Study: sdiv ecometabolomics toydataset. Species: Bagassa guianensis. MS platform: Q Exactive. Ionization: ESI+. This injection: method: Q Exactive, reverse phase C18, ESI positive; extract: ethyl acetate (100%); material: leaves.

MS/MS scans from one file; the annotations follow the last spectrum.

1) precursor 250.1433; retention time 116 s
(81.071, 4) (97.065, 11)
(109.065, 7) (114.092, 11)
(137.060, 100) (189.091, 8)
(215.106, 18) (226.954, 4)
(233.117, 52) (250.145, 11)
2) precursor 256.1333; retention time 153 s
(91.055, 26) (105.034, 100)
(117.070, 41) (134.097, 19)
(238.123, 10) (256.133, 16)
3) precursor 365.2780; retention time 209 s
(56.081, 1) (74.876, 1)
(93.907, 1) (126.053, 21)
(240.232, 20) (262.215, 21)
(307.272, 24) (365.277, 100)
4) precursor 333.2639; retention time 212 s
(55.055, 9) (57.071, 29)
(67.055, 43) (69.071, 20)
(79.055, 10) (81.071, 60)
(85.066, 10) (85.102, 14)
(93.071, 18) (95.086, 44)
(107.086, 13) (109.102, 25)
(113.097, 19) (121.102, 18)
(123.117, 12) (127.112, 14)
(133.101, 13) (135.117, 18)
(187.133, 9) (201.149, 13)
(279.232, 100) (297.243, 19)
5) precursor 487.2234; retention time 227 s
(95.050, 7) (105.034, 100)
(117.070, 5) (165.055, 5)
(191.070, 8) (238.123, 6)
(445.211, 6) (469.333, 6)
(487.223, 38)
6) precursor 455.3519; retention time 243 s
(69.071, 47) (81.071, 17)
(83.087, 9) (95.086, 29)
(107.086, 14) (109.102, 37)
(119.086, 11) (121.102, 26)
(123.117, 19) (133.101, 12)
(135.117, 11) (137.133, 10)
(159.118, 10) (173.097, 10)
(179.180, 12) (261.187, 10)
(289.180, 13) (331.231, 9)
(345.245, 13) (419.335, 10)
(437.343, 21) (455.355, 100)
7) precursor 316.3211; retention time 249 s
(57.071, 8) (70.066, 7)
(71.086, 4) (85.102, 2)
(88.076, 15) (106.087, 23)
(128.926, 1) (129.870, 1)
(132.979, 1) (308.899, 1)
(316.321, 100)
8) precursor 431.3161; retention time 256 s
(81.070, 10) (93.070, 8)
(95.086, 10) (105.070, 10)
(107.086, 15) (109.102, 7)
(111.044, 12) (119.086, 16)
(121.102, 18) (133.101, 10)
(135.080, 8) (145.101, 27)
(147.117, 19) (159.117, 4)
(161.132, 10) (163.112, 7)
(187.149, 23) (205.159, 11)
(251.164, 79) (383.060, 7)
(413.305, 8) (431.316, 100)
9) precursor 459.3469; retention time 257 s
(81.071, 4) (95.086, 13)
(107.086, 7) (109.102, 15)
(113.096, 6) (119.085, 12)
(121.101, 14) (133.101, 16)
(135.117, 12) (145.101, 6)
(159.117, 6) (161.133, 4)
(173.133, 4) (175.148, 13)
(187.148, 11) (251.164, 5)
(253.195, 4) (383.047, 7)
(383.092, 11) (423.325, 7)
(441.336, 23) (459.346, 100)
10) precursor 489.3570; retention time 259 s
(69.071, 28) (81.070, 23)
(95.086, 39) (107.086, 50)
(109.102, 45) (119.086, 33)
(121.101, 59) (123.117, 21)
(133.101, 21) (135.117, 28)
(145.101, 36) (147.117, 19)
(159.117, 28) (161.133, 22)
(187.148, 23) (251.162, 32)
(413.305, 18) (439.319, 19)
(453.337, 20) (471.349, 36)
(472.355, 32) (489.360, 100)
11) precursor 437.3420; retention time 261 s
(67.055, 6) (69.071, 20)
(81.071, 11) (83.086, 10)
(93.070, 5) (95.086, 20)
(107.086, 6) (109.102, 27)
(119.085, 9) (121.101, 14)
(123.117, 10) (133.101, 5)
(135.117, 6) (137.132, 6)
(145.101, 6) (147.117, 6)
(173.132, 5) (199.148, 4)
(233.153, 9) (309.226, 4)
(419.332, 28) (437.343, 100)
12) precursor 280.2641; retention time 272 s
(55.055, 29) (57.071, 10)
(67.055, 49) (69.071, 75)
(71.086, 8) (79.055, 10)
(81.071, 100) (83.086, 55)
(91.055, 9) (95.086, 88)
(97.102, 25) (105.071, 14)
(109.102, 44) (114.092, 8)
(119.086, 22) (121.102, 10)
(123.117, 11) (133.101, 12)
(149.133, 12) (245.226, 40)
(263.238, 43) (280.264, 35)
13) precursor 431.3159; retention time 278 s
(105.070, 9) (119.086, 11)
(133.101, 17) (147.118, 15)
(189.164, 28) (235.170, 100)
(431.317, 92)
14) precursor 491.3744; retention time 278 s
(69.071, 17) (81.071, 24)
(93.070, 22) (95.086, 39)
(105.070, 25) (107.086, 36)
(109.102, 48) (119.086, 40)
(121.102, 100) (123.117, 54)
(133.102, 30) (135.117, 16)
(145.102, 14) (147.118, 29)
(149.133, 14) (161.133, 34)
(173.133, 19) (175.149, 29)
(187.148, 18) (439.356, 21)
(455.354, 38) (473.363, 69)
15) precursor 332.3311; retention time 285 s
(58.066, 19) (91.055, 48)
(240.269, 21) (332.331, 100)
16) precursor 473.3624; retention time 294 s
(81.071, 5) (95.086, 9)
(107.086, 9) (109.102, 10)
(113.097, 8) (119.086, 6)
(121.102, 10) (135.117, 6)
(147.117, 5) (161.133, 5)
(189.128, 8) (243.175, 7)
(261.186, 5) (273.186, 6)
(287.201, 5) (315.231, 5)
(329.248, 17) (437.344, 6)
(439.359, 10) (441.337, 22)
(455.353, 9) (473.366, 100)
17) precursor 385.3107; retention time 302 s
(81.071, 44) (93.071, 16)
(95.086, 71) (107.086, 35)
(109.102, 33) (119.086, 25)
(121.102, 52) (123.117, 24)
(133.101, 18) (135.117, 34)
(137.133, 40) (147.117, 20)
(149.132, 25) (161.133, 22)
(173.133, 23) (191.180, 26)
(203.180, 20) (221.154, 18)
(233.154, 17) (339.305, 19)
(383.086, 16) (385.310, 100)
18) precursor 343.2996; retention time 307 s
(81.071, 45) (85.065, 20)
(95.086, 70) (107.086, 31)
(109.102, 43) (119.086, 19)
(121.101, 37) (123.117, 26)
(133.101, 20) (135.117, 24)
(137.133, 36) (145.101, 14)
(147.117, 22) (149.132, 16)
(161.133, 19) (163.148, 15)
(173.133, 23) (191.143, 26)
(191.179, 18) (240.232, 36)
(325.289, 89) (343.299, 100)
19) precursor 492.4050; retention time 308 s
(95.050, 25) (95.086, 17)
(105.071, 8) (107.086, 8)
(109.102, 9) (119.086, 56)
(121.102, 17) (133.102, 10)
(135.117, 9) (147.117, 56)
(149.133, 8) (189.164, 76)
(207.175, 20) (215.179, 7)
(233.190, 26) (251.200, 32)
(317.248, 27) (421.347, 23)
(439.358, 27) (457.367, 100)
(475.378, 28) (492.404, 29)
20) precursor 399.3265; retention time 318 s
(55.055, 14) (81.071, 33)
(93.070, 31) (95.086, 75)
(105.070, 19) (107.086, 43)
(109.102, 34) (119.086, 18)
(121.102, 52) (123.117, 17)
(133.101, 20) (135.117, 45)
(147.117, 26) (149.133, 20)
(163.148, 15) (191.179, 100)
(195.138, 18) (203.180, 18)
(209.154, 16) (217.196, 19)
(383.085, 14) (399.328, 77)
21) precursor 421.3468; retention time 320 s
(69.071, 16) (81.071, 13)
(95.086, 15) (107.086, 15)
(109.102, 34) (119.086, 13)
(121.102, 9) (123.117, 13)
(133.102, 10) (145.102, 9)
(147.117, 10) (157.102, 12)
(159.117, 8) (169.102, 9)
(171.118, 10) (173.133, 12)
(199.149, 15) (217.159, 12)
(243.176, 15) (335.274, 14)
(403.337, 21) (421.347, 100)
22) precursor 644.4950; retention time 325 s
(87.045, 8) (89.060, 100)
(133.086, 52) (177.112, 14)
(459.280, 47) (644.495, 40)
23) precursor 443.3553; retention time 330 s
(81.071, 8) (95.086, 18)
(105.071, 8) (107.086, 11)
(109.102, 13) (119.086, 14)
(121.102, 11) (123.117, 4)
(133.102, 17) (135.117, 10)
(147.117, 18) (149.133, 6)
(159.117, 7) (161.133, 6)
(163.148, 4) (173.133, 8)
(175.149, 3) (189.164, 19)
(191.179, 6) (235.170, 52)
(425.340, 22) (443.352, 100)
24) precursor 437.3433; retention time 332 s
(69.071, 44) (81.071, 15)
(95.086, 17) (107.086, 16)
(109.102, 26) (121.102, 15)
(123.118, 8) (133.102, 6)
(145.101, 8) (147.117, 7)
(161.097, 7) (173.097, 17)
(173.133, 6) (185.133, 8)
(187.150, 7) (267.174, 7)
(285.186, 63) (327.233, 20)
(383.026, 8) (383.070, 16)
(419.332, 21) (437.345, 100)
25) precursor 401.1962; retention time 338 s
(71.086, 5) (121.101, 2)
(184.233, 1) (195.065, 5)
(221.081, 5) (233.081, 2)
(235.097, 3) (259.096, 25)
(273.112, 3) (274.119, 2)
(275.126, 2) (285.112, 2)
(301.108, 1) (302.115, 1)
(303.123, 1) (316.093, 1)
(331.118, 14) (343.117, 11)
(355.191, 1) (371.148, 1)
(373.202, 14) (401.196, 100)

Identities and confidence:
1 (250.1433): The ion is C14H20NO3+.
Peaks: 250.145 = C14H20NO3+ precursor | 137.060 = C8H9O2+ | 114.092 = C6H12NO+ | 109.065 = C7H9O+ | 97.065 = C6H9O+ | 81.071 = C6H9+
2 (256.1333): Ion C16H18NO2+, likely [M+H]+ of C16H17NO2; structure open. Likely class: Benzene and substituted derivatives.
Peaks: 256.133 = C16H18NO2+ precursor | 238.123 = C16H16NO+ | 134.097 = C9H12N+ | 117.070 = C9H9+ | 105.034 = C7H5O+ | 91.055 = C7H7+
Possible structures for C16H17NO2 [M+H]+ (probability): N-Benzoyl-L-phenylalaninol, O=C(NC(CO)Cc1ccccc1)c1ccccc1, p=0.34 | other, p=0.66
3 (365.2780): [M+Na]+ of C19H38N2O3: Lauramidopropyl betaine, CCCCCCCCCCCC(=O)NCCC[N+](C)(C)CC(=O)[O-], or an isomer much like it. Likely class: Carboxylic acids and derivatives.
Peaks: 365.277 = C19H38N2NaO3+ precursor | 307.272 = C17H36N2NaO+ | 262.215 = C15H29NNaO+ | 126.053 = C4H9NNaO2+
Possible structures for C19H38N2O3 [M+Na]+ (probability): Lauramidopropyl betaine, CCCCCCCCCCCC(=O)NCCC[N+](C)(C)CC(=O)[O-], p=0.94 | other, p=0.06
4 (333.2639): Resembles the [M+H]+ spectrum of FA 18:1;O2 (m/z 315.2530); the precursor differs by +H2O. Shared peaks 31, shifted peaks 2. Ion formula C18H37O5+. The link is tentative.
Peaks: 297.243 = C18H33O3+ | 279.232 = C18H31O2+ | 187.133 = C10H19O3+ | 135.117 = C10H15+ | 133.101 = C10H13+ | 127.112 = C8H15O+ | 123.117 = C9H15+ | 121.102 = C9H13+ | 113.097 = C7H13O+ | 109.102 = C8H13+ | 107.086 = C8H11+ | 95.086 = C7H11+ | 93.071 = C7H9+ | 85.102 = C6H13+ | 85.066 = C5H9O+ | 81.071 = C6H9+ | 79.055 = C6H7+ | 69.071 = C5H9+ | 67.055 = C5H7+ | 57.071 = C4H9+ | 55.055 = C4H7+
5 (487.2234): Ion C29H31N2O5+, likely [M+H]+ of C29H30N2O5; structure open.
Peaks: 487.223 = C29H31N2O5+ precursor | 238.123 = C16H16NO+ | 191.070 = C11H11O3+ | 165.055 = C9H9O3+ | 117.070 = C9H9+ | 105.034 = C7H5O+ | 95.050 = C6H7O+
Possible structures for C29H30N2O5 [M+H]+ (probability): Chrysosporazine D, COc1cc(CC2CN(C(C)=O)C(Cc3ccccc3)CN2C(=O)c2ccccc2)cc2c1OCO2, p=0.45 | Chrysosporazine U, COc1cc(CC2CN(C(=O)c3ccccc3)C(Cc3ccccc3)CN2C(C)=O)cc2c1OCO2, p=0.21 | other, p=0.34
6 (455.3519): The ion is C30H47O3+.
Peaks: 455.355 = C30H47O3+ precursor | 437.343 = C30H45O2+ | 345.245 = C22H33O3+ | 179.180 = C13H23+ | 173.097 = C12H13O+ | 159.118 = C12H15+ | 137.133 = C10H17+ | 135.117 = C10H15+ | 133.101 = C10H13+ | 123.117 = C9H15+ | 121.102 = C9H13+ | 119.086 = C9H11+ | 109.102 = C8H13+ | 107.086 = C8H11+ | 95.086 = C7H11+ | 83.087 = C6H11+ | 81.071 = C6H9+ | 69.071 = C5H9+
7 (316.3211): The ion is C19H42NO2+.
Peaks: 316.321 = C19H42NO2+ precursor | 85.102 = C6H13+ | 71.086 = C5H11+ | 57.071 = C4H9+
8 (431.3161): The ion is C27H43O4+.
Peaks: 431.316 = C27H43O4+ precursor | 413.305 = C27H41O3+ | 251.164 = C15H23O3+ | 205.159 = C14H21O+ | 187.149 = C14H19+ | 163.112 = C11H15O+ | 161.132 = C12H17+ | 159.117 = C12H15+ | 147.117 = C11H15+ | 145.101 = C11H13+ | 135.080 = C9H11O+ | 133.101 = C10H13+ | 121.102 = C9H13+ | 119.086 = C9H11+ | 111.044 = C6H7O2+ | 109.102 = C8H13+ | 107.086 = C8H11+ | 105.070 = C8H9+ | 95.086 = C7H11+ | 93.070 = C7H9+ | 81.070 = C6H9+
9 (459.3469): The ion is C29H47O4+.
Peaks: 459.346 = C29H47O4+ precursor | 441.336 = C29H45O3+ | 187.148 = C14H19+ | 175.148 = C13H19+ | 173.133 = C13H17+ | 161.133 = C12H17+ | 159.117 = C12H15+ | 145.101 = C11H13+ | 135.117 = C10H15+ | 133.101 = C10H13+ | 121.101 = C9H13+ | 119.085 = C9H11+ | 113.096 = C7H13O+ | 109.102 = C8H13+ | 107.086 = C8H11+ | 95.086 = C7H11+ | 81.071 = C6H9+
10 (489.3570): The ion is C30H49O5+. Likely class: Prenol lipids.
Peaks: 489.360 = C30H49O5+ precursor | 472.355 = C30H48O4+• | 471.349 = C30H47O4+ | 453.337 = C30H45O3+ | 187.148 = C14H19+ | 161.133 = C12H17+ | 159.117 = C12H15+ | 147.117 = C11H15+ | 145.101 = C11H13+ | 135.117 = C10H15+ | 133.101 = C10H13+ | 123.117 = C9H15+ | 121.101 = C9H13+ | 119.086 = C9H11+ | 109.102 = C8H13+ | 107.086 = C8H11+ | 95.086 = C7H11+ | 81.070 = C6H9+ | 69.071 = C5H9+
11 (437.3420): The ion is C30H45O2+.
Peaks: 437.343 = C30H45O2+ precursor | 419.332 = C30H43O+ | 199.148 = C15H19+ | 173.132 = C13H17+ | 147.117 = C11H15+ | 145.101 = C11H13+ | 137.132 = C10H17+ | 135.117 = C10H15+ | 133.101 = C10H13+ | 123.117 = C9H15+ | 121.101 = C9H13+ | 119.085 = C9H11+ | 109.102 = C8H13+ | 107.086 = C8H11+ | 95.086 = C7H11+ | 93.070 = C7H9+ | 83.086 = C6H11+ | 81.071 = C6H9+ | 69.071 = C5H9+ | 67.055 = C5H7+
12 (280.2641): The ion is C18H34NO+.
Peaks: 280.264 = C18H34NO+ precursor | 263.238 = C18H31O+ | 245.226 = C18H29+ | 149.133 = C11H17+ | 133.101 = C10H13+ | 123.117 = C9H15+ | 121.102 = C9H13+ | 119.086 = C9H11+ | 114.092 = C6H12NO+ | 109.102 = C8H13+ | 105.071 = C8H9+ | 97.102 = C7H13+ | 95.086 = C7H11+ | 91.055 = C7H7+ | 83.086 = C6H11+ | 81.071 = C6H9+ | 79.055 = C6H7+ | 71.086 = C5H11+ | 69.071 = C5H9+ | 67.055 = C5H7+ | 57.071 = C4H9+ | 55.055 = C4H7+
13 (431.3159): Tentative composition C27H43O4+.
Peaks: 431.317 = C27H43O4+ precursor | 235.170 = C15H23O2+ | 189.164 = C14H21+ | 147.118 = C11H15+ | 133.101 = C10H13+ | 119.086 = C9H11+ | 105.070 = C8H9+
14 (491.3744): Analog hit: Panaxatriol | CC1(C)CCCC(C)(C2CCC3(C)C2C(O)CC2C4(C)CCC(O)C(C)(C)C4C(O)CC23C)O1 | [M+H-H2O]+ | delta +31.9898 | +O2. (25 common, 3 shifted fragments) That gives C30H51O5+. Reads as two more oxygens. The formula is firmer than the structure.
Peaks: 473.363 = C30H49O4+ | 455.354 = C30H47O3+ | 187.148 = C14H19+ | 175.149 = C13H19+ | 173.133 = C13H17+ | 161.133 = C12H17+ | 149.133 = C11H17+ | 147.118 = C11H15+ | 145.102 = C11H13+ | 135.117 = C10H15+ | 133.102 = C10H13+ | 123.117 = C9H15+ | 121.102 = C9H13+ | 119.086 = C9H11+ | 109.102 = C8H13+ | 107.086 = C8H11+ | 105.070 = C8H9+ | 95.086 = C7H11+ | 93.070 = C7H9+ | 81.071 = C6H9+ | 69.071 = C5H9+
15 (332.3311): [M]+ of C23H42N: Benzyl-dimethyl-tetradecylammonium, CCCCCCCCCCCCCC[N+](C)(C)Cc1ccccc1, or an isomer much like it. Likely class: Benzene and substituted derivatives.
Peaks: 332.331 = C23H42N+ precursor | 240.269 = C16H34N+ | 91.055 = C7H7+ | 58.066 = C3H8N+
Possible structures for C23H42N [M]+ (probability): Benzyl-dimethyl-tetradecylammonium, CCCCCCCCCCCCCC[N+](C)(C)Cc1ccccc1, p=0.97 | other, p=0.03
16 (473.3624): The ion is C30H49O4+. Likely class: Prenol lipids.
Peaks: 473.366 = C30H49O4+ precursor | 455.353 = C30H47O3+ | 441.337 = C29H45O3+ | 437.344 = C30H45O2+ | 329.248 = C22H33O2+ | 287.201 = C19H27O2+ | 273.186 = C18H25O2+ | 261.186 = C17H25O2+ | 243.175 = C17H23O+ | 189.128 = C13H17O+ | 161.133 = C12H17+ | 147.117 = C11H15+ | 135.117 = C10H15+ | 121.102 = C9H13+ | 119.086 = C9H11+ | 113.097 = C7H13O+ | 109.102 = C8H13+ | 107.086 = C8H11+ | 95.086 = C7H11+ | 81.071 = C6H9+
17 (385.3107): The ion is C26H41O2+.
Peaks: 385.310 = C26H41O2+ precursor | 339.305 = C25H39+ | 233.154 = C15H21O2+ | 221.154 = C14H21O2+ | 203.180 = C15H23+ | 191.180 = C14H23+ | 173.133 = C13H17+ | 161.133 = C12H17+ | 149.132 = C11H17+ | 147.117 = C11H15+ | 137.133 = C10H17+ | 135.117 = C10H15+ | 133.101 = C10H13+ | 123.117 = C9H15+ | 121.102 = C9H13+ | 119.086 = C9H11+ | 109.102 = C8H13+ | 107.086 = C8H11+ | 95.086 = C7H11+ | 93.071 = C7H9+ | 81.071 = C6H9+
18 (343.2996): The ion is C24H39O+. Likely class: Steroids and steroid derivatives.
Peaks: 343.299 = C24H39O+ precursor | 325.289 = C24H37+ | 191.179 = C14H23+ | 191.143 = C13H19O+ | 173.133 = C13H17+ | 163.148 = C12H19+ | 161.133 = C12H17+ | 149.132 = C11H17+ | 147.117 = C11H15+ | 145.101 = C11H13+ | 137.133 = C10H17+ | 135.117 = C10H15+ | 133.101 = C10H13+ | 123.117 = C9H15+ | 121.101 = C9H13+ | 119.086 = C9H11+ | 109.102 = C8H13+ | 107.086 = C8H11+ | 95.086 = C7H11+ | 85.065 = C5H9O+ | 81.071 = C6H9+
19 (492.4050): The ion is C30H54NO4+.
Peaks: 492.404 = C30H54NO4+ precursor | 457.367 = C30H49O3+ | 439.358 = C30H47O2+ | 421.347 = C30H45O+ | 317.248 = C21H33O2+ | 233.190 = C16H25O+ | 207.175 = C14H23O+ | 189.164 = C14H21+ | 149.133 = C11H17+ | 147.117 = C11H15+ | 135.117 = C10H15+ | 133.102 = C10H13+ | 121.102 = C9H13+ | 119.086 = C9H11+ | 109.102 = C8H13+ | 107.086 = C8H11+ | 105.071 = C8H9+ | 95.086 = C7H11+ | 95.050 = C6H7O+
20 (399.3265): The ion is C27H43O2+. Likely class: Steroids and steroid derivatives.
Peaks: 399.328 = C27H43O2+ precursor | 217.196 = C16H25+ | 209.154 = C13H21O2+ | 203.180 = C15H23+ | 195.138 = C12H19O2+ | 191.179 = C14H23+ | 163.148 = C12H19+ | 149.133 = C11H17+ | 147.117 = C11H15+ | 135.117 = C10H15+ | 133.101 = C10H13+ | 123.117 = C9H15+ | 121.102 = C9H13+ | 119.086 = C9H11+ | 109.102 = C8H13+ | 107.086 = C8H11+ | 105.070 = C8H9+ | 95.086 = C7H11+ | 93.070 = C7H9+ | 81.071 = C6H9+ | 55.055 = C4H7+
Possible structures for C27H44O3 [M+H-H2O]+ (probability): 3-Epicabraleahydroxylactone, CC1(C2CCC3(C)C2CCC2C4(C)CCC(O)C(C)(C)C4CCC23C)CCC(=O)O1, p=0.19 | other, p=0.81
21 (421.3468): The ion is C30H45O+.
Peaks: 421.347 = C30H45O+ precursor | 403.337 = C30H43+ | 335.274 = C25H35+ | 243.176 = C17H23O+ | 217.159 = C15H21O+ | 199.149 = C15H19+ | 173.133 = C13H17+ | 171.118 = C13H15+ | 169.102 = C13H13+ | 159.117 = C12H15+ | 157.102 = C12H13+ | 147.117 = C11H15+ | 145.102 = C11H13+ | 133.102 = C10H13+ | 123.117 = C9H15+ | 121.102 = C9H13+ | 119.086 = C9H11+ | 109.102 = C8H13+ | 107.086 = C8H11+ | 95.086 = C7H11+ | 81.071 = C6H9+ | 69.071 = C5H9+
22 (644.4950): Ion C32H70NO11+, likely [M+NH4]+ of C32H66O11; structure open. Likely class: Organooxygen compounds.
Peaks: 644.495 = C32H70NO11+ precursor | 459.280 = C20H43O11+ | 177.112 = C8H17O4+ | 133.086 = C6H13O3+ | 89.060 = C4H9O2+ | 87.045 = C4H7O2+
Possible structures for C32H66O11 [M+NH4]+ (probability): CCCCCCCCCCCCOCCOCCOCCOCCOCCOCCOCCOCCOCCOCCO, p=0.37 | CC(C)CC(C)CC(CC(C)C)OCCOCCOCCOCCOCCOCCOCCOCCOCCOCCO, p=0.06 | CCCCCCCCCCC(C)OCCOCCOCCOCCOCCOCCOCCOCCOCCOCCO (in silico), p=0.04 | other, p=0.53
23 (443.3553): The ion is C29H47O3+.
Peaks: 443.352 = C29H47O3+ precursor | 235.170 = C15H23O2+ | 189.164 = C14H21+ | 175.149 = C13H19+ | 173.133 = C13H17+ | 163.148 = C12H19+ | 161.133 = C12H17+ | 159.117 = C12H15+ | 149.133 = C11H17+ | 147.117 = C11H15+ | 135.117 = C10H15+ | 133.102 = C10H13+ | 123.117 = C9H15+ | 121.102 = C9H13+ | 119.086 = C9H11+ | 109.102 = C8H13+ | 107.086 = C8H11+ | 105.071 = C8H9+ | 95.086 = C7H11+ | 81.071 = C6H9+
24 (437.3433): The ion is C30H45O2+.
Peaks: 437.345 = C30H45O2+ precursor | 419.332 = C30H43O+ | 327.233 = C22H31O2+ | 285.186 = C19H25O2+ | 267.174 = C19H23O+ | 187.150 = C14H19+ | 185.133 = C14H17+ | 173.133 = C13H17+ | 173.097 = C12H13O+ | 161.097 = C11H13O+ | 147.117 = C11H15+ | 145.101 = C11H13+ | 133.102 = C10H13+ | 123.118 = C9H15+ | 121.102 = C9H13+ | 109.102 = C8H13+ | 107.086 = C8H11+ | 95.086 = C7H11+ | 81.071 = C6H9+ | 69.071 = C5H9+
25 (401.1962): Ion C23H29O6+, likely [M+H]+ of C23H28O6; structure open.
Peaks: 401.196 = C23H29O6+ precursor | 373.202 = C22H29O5+ | 355.191 = C22H27O4+ | 331.118 = C18H19O6+ | 303.123 = C17H19O5+ | 301.108 = C17H17O5+ | 273.112 = C16H17O4+ | 259.096 = C15H15O4+ | 235.097 = C13H15O4+ | 233.081 = C13H13O4+ | 221.081 = C12H13O4+ | 195.065 = C10H11O4+ | 121.101 = C9H13+ | 71.086 = C5H11+
Possible structures for C23H28O6 [M+H]+ (probability): CC(=O)c1c(O)cc2c(c1O)C(CC(C)C)C1=C(O2)C(C)(C)C(=O)C(C)(C)C1=O, p=0.24 | CC(=O)c1c(O)cc(O)c2c1OC1=C(C(=O)C(C)(C)C(=O)C1(C)C)C2CC(C)C, p=0.16 | CCC(=O)c1c(O)cc2c(c1O)C(C(C)C)C1=C(O2)C(C)(C)C(=O)C(C)(C)C1=O (in silico), p=0.03 | CC(C)CC(=O)c1c(O)cc2c(c1O)C(C)C1=C(O2)C(C)(C)C(=O)C(C)(C)C1=O, p=0.03 | other, p=0.54
